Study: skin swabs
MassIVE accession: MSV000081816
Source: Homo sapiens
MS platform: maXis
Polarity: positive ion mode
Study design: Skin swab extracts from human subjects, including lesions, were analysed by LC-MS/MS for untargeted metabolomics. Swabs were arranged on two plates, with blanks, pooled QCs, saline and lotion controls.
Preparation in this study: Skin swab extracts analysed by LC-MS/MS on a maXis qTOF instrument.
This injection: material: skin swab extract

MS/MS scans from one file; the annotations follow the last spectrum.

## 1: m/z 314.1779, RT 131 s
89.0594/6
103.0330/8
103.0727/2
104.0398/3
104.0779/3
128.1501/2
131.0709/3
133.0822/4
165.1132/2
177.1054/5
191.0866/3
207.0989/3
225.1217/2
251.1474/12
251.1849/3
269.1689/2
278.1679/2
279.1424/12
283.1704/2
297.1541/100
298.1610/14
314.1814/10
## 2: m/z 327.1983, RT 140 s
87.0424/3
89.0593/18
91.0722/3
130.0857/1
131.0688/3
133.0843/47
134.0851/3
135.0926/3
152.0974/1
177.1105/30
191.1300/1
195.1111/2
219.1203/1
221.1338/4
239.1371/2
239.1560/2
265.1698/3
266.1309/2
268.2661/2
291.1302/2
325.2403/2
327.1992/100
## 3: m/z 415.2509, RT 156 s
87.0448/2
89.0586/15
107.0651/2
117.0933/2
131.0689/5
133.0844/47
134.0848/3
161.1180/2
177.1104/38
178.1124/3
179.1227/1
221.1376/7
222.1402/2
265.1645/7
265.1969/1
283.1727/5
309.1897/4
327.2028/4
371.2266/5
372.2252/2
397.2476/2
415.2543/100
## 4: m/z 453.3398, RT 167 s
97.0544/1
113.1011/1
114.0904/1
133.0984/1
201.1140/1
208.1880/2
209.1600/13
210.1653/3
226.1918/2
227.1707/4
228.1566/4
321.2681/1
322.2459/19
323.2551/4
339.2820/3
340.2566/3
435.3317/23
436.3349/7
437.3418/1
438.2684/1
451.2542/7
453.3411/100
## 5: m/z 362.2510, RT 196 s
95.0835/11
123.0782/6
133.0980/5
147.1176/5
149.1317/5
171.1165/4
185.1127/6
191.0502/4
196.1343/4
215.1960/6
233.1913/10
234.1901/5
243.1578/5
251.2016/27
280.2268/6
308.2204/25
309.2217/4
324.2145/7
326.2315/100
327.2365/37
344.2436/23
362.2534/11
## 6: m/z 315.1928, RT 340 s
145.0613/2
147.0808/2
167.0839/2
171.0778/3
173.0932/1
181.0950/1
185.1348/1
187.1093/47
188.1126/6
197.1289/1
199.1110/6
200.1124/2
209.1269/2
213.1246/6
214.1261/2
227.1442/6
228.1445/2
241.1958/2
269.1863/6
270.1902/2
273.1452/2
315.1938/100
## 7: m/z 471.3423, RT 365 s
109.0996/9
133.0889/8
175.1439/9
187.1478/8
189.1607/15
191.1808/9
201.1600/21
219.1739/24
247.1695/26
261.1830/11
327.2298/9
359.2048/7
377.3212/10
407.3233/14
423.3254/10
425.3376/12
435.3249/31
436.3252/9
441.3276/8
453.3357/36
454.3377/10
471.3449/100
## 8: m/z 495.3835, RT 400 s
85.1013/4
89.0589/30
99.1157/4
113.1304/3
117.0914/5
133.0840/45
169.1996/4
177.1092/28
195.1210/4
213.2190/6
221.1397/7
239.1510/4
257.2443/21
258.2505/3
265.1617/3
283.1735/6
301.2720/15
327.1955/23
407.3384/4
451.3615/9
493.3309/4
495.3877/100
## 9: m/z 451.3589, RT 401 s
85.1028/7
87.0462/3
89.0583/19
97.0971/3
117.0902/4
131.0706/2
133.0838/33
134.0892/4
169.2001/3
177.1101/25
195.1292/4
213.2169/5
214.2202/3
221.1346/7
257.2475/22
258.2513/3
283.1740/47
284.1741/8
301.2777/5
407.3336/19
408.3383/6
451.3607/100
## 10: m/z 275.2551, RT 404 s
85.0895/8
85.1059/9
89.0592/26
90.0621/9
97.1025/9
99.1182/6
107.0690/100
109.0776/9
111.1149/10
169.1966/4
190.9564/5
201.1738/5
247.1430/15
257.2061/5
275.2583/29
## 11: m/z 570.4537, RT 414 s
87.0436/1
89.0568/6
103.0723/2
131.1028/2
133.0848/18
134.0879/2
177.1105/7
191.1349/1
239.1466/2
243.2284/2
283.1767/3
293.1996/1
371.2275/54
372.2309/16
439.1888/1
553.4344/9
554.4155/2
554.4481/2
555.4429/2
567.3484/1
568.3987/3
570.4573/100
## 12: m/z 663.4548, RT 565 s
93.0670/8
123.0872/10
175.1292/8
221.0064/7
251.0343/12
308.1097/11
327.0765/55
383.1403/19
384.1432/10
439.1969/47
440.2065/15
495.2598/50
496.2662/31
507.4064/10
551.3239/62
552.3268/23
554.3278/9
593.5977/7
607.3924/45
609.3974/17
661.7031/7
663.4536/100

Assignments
1 (314.1779): Likely formula C12H24O8 ([M+NH4]+, ion C12H28NO8+).
Peak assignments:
  89.0594 C4H9O2+
  251.1474 C11H23O6+ loss of CH5NO2
  279.1424 C12H23O7+ loss of H2O + NH3
  297.1541 C12H25O8+ loss of NH3
  314.1814 precursor
2 (327.1983): heptaethylene glycol, OCCOCCOCCOCCOCCOCCOCCO; C14H30O8, [M+H]+. No standard was run.
Peak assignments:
  87.0424 C4H7O2+
  89.0593 C4H9O2+ (piece *CCOCCO)
  131.0688 C6H11O3+
  133.0843 C6H13O3+ (piece *CCOCCOCCO)
  177.1105 C8H17O4+ (piece *CCOCCOCCOCCO)
  327.1992 precursor
Chance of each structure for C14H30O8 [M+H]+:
  0.90 heptaethylene glycol, OCCOCCOCCOCCOCCOCCOCCO
  0.10 not listed
3 (415.2509): [M+H]+, C18H38O10, OCCOCCOCCOCCOCCOCCOCCOCCOCCO, Nonaethylene glycol [level 2].
Peak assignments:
  87.0448 C4H7O2+
  89.0586 C4H9O2+ (piece *CCOCCO)
  131.0689 C6H11O3+
  133.0844 C6H13O3+ (piece *CCOCCOCCO)
  161.1180 C8H17O3+
  177.1104 C8H17O4+ (piece *CCOCCOCCOCCO)
  221.1376 C10H21O5+ (piece *CCOCCOCCOCCOCCO)
  265.1645 C12H25O6+ (piece *CCOCCOCCOCCOCCOCCO)
  283.1727 C12H27O7+ (piece *OCCOCCOCCOCCOCCOCCO)
  309.1897 C14H29O7+ (piece *CCOCCOCCOCCOCCOCCOCCO)
  327.2028 C14H31O8+ (piece *OCCOCCOCCOCCOCCOCCOCCO)
  371.2266 C16H35O9+ loss of C2H4O
  415.2543 precursor
4 (453.3398): Ion formula C24H45N4O4+; adduct and structure open.
Peak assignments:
  114.0904 C6H12NO+
  209.1600 C7H21N4O3+
  226.1918 C12H24N3O+
  228.1566 C12H22NO3+
  321.2681 C18H33N4O+
  322.2459 C18H32N3O2+
  323.2551 C20H35O3+
  339.2820 C23H35N2+
  340.2566 C18H34N3O3+
  435.3317 C24H43N4O3+ loss of H2O
  453.3411 precursor
5 (362.2510): Likely formula C18H35NO6 ([M+H]+, ion C18H36NO6+).
Peak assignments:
  147.1176 C11H15+
  149.1317 C11H17+
  171.1165 C13H15+
  196.1343 C11H18NO2+
  233.1913 C16H25O+
  243.1578 C13H23O4+
  251.2016 C16H27O2+
  280.2268 C17H30NO2+ loss of CH6O4
  308.2204 C18H30NO3+ loss of 3 H2O
  326.2315 C18H32NO4+ loss of 2 H2O
  344.2436 C18H34NO5+ loss of H2O
  362.2534 precursor
Chance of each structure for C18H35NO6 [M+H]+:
  0.17 O=C(O)CNC(=O)CCCCCCCC(O)C(O)CCCCCCO (in silico)
  0.83 not listed
6 (315.1928): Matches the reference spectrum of 1,4a-dimethyl-9-oxo-7-propan-2-yl-3,4,10,10a-tetrahydro-2H-phenanthrene-1-carboxylic acid. Formula C20H26O3, ion [M+H]+, structure CC(C)c1ccc2c(c1)C(=O)CC1C(C)(C(=O)O)CCCC21C.
Peak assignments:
  147.0808 C10H11O+
  187.1093 C13H15O+
  199.1110 C14H15O+
  213.1246 C15H17O+
  227.1442 C16H19O+ loss of C4H8O2
  241.1958 C18H25+ loss of C2H2O3
  273.1452 C17H21O3+ loss of C3H6
  315.1938 precursor
7 (471.3423): Ion formula C30H47O4+; adduct and structure open.
Peak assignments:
  109.0996 C8H13+
  187.1478 C14H19+
  191.1808 C14H23+
  219.1739 C15H23O+
  247.1695 C16H23O2+
  261.1830 C17H25O2+
  327.2298 C22H31O2+
  377.3212 C28H41+ loss of C2H6O4
  423.3254 C29H43O2+ loss of CH4O2
  425.3376 C29H45O2+ loss of CH2O2
  435.3249 C30H43O2+ loss of 2 H2O
  453.3357 C30H45O3+ loss of H2O
  471.3449 precursor
8 (495.3835): Likely formula C26H54O8 ([M+H]+, ion C26H55O8+).
Peak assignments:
  85.1013 C6H13+
  89.0589 C4H9O2+
  99.1157 C7H15+
  117.0914 C6H13O2+
  133.0840 C6H13O3+
  195.1210 C8H19O5+
  213.2190 C14H29O+
  221.1397 C10H21O5+
  239.1510 C10H23O6+
  257.2443 C16H33O2+
  265.1617 C12H25O6+
  283.1735 C12H27O7+
  301.2720 C18H37O3+
  407.3384 C22H47O6+ loss of C4H8O2
  451.3615 C24H51O7+ loss of C2H4O
  495.3877 precursor
Chance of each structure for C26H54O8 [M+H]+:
  0.48 Dodecylheptaglycol, CCCCCCCCCCCCOCCOCCOCCOCCOCCOCCOCCO
  0.52 not listed
9 (451.3589): Likely formula C24H50O7 ([M+H]+, ion C24H51O7+).
Peak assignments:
  85.1028 C6H13+
  117.0902 C6H13O2+
  131.0706 C6H11O3+
  257.2475 C16H33O2+
  283.1740 C12H27O7+
  407.3336 C22H47O6+ loss of C2H4O
  451.3607 precursor
Chance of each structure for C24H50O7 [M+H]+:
  0.46 Hexaethylene glycol monododecyl ether, CCCCCCCCCCCCOCCOCCOCCOCCOCCOCCO
  0.54 not listed
10 (275.2551): Likely formula C16H34O3 ([M+H]+, ion C16H35O3+).
Peak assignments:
  97.1025 C7H13+
  99.1182 C7H15+
  107.0690 C4H11O3+
  111.1149 C8H15+
  275.2583 precursor
Chance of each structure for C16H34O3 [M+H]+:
  0.48 2-(2-dodecoxyethoxy)ethanol, CCCCCCCCCCCCOCCOCCO
  0.52 not listed
11 (570.4537): Likely formula C29H60O9 ([M+NH4]+, ion C29H64NO9+).
Peak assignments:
  133.0848 C6H13O3+
  177.1105 C8H17O4+
  283.1767 C12H27O7+
  371.2275 C16H35O9+
  553.4344 C29H61O9+ loss of NH3
  570.4573 precursor
Chance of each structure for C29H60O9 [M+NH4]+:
  0.23 CCCCCCCCCCCC(C)OCCOCCOCCOCCOCCOCCOCCOCCO
  0.06 CCCCCCCCCCCCCOCCOCCOCCOCCOCCOCCOCCOCCO
  0.03 CCCCCCC(CCCCCC)OCCOCCOCCOCCOCCOCCOCCOCCO (in silico)
  0.68 not listed
12 (663.4548): Ion formula C42H64O4P+; adduct and structure open.
Peak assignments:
  383.1403 C22H24O4P+
  495.2598 C30H40O4P+
  551.3239 C34H48O4P+
  607.3924 C38H56O4P+ loss of C4H8
  663.4536 precursor
Chance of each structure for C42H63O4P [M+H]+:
  0.20 Tris(2,4-di-tert-butylphenyl)phosphate, CC(C)(C)c1ccc(OP(=O)(Oc2ccc(C(C)(C)C)cc2C(C)(C)C)Oc2ccc(C(C)(C)C)cc2C(C)(C)C)c(C(C)(C)C)c1
  0.80 not listed
